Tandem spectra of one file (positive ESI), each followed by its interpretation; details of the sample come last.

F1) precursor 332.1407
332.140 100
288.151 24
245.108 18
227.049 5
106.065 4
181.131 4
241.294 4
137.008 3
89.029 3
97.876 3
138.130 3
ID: Likely formula C17H18FN3O3 ([M+H]+, ion C17H19FN3O3+). Class: Quinolines and derivatives. Elutes at 2.3 min.
Annotated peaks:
- 106.065 = C7H8N+
- 227.049 = C12H6FN3O+•
- 245.108 = C14H14FN2O+ loss of C3H5NO2
- 288.151 = C16H19FN3O+ loss of CO2
- 332.140 = C17H19FN3O3+ precursor

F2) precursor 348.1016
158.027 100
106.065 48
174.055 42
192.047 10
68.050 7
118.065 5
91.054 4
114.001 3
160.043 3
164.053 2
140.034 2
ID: Likely formula C16H17N3O4S ([M+H]+, ion C16H18N3O4S+). Elutes at 2.2 min.
Annotated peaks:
- 68.050 = C4H6N+
- 106.065 = C7H8N+
- 118.065 = C8H8N+
- 158.027 = C6H8NO2S+
- 174.055 = C10H8NO2+
- 192.047 = C10H10NOS+

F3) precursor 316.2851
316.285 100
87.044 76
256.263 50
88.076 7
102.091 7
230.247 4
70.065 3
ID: Likely formula C18H37NO3 ([M+H]+, ion C18H38NO3+). Elutes at 4.7 min.
Chance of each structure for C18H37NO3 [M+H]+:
- 2-[dodecyl(2-hydroxyethyl)amino]ethyl acetate, CCCCCCCCCCCCN(CCO)CCOC(C)=O 52%
- none of these 48%
Annotated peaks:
- 70.065 = C4H8N+
- 87.044 = C4H7O2+
- 88.076 = C4H10NO+
- 102.091 = C5H12NO+
- 230.247 = C14H32NO+ loss of C4H6O2
- 256.263 = C16H34NO+ loss of C2H4O2
- 316.285 = C18H38NO3+ precursor

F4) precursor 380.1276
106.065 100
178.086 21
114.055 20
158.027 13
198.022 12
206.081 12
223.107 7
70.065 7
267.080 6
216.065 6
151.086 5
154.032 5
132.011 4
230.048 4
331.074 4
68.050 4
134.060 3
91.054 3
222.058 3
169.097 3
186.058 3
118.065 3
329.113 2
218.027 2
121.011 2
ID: Likely formula C17H21N3O5S ([M+H]+, ion C17H22N3O5S+). Class: Carboxylic acids and derivatives. Elutes at 2.5 min.
Chance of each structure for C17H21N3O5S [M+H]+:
- COC(=O)C(NC(=O)C(N)c1ccccc1)C1NC(C(=O)O)=C(C)CS1 (in silico) 7%
- COC1(NC(=O)C(N)c2ccccc2)C(=O)N2C(C(=O)O)C(C)(C)SC21 6%
- none of these 87%
Annotated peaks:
- 70.065 = C4H8N+
- 106.065 = C7H8N+
- 114.055 = C5H8NO2+
- 151.086 = C8H11N2O+
- 154.032 = C7H8NOS+
- 158.027 = C6H8NO2S+
- 178.086 = C10H12NO2+
- 198.022 = C8H8NO3S+
- 206.081 = C11H12NO3+
- 223.107 = C11H15N2O3+
- 267.080 = C12H15N2O3S+

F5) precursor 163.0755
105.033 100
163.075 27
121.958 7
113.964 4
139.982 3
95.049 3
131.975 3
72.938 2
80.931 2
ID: Ion formula C10H11O2+; adduct and structure open. Elutes at 5.5 min.
Chance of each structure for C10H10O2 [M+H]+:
- Benzoylacetone, CC(=O)CC(=O)c1ccccc1 41%
- Allyl benzoate, C=CCOC(=O)c1ccccc1 10%
- none of these 49%
Annotated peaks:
- 105.033 = C7H5O+ loss of C3H6O
- 163.075 = C10H11O2+ precursor

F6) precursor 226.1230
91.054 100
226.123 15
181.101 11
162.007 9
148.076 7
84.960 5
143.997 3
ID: Ion formula C15H16NO+; adduct and structure open. Elutes at 4.3 min.
Annotated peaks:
- 91.054 = C7H7+
- 148.076 = C9H10NO+ loss of C6H6
- 181.101 = C14H13+ loss of CH3NO
- 226.123 = C15H16NO+ precursor

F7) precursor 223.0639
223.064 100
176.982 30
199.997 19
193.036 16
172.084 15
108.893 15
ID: Unknown. Elutes at 4.0 min.

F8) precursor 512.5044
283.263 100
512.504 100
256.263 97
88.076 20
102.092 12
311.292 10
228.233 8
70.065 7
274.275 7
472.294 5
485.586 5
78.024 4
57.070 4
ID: Ion formula C32H66NO3+; adduct and structure open. Elutes at 6.3 min.
Annotated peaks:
- 70.065 = C4H8N+
- 88.076 = C4H10NO+
- 102.092 = C5H12NO+
- 228.233 = C14H30NO+
- 256.263 = C16H34NO+
- 274.275 = C16H36NO2+
- 283.263 = C18H35O2+
- 512.504 = C32H66NO3+ precursor

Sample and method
Mass spectrometer: Q Exactive
Study design: Antibiotic and other drug tablets bought from no-prescription online pharmacies were analysed by untargeted LC-MS/MS to check the claimed active ingredient and detect analogs, adulterants and contaminants. Each pill was extracted and measured in three replicate injections, with methanol blanks and QC mixes.
Sample: material: drug tablet or capsule; treatment: Cephalexin; method: C18 reverse phase, positive ESI, Q Exactive; drug class: beta-lactam; extract: methanol-water (1:1)
Project: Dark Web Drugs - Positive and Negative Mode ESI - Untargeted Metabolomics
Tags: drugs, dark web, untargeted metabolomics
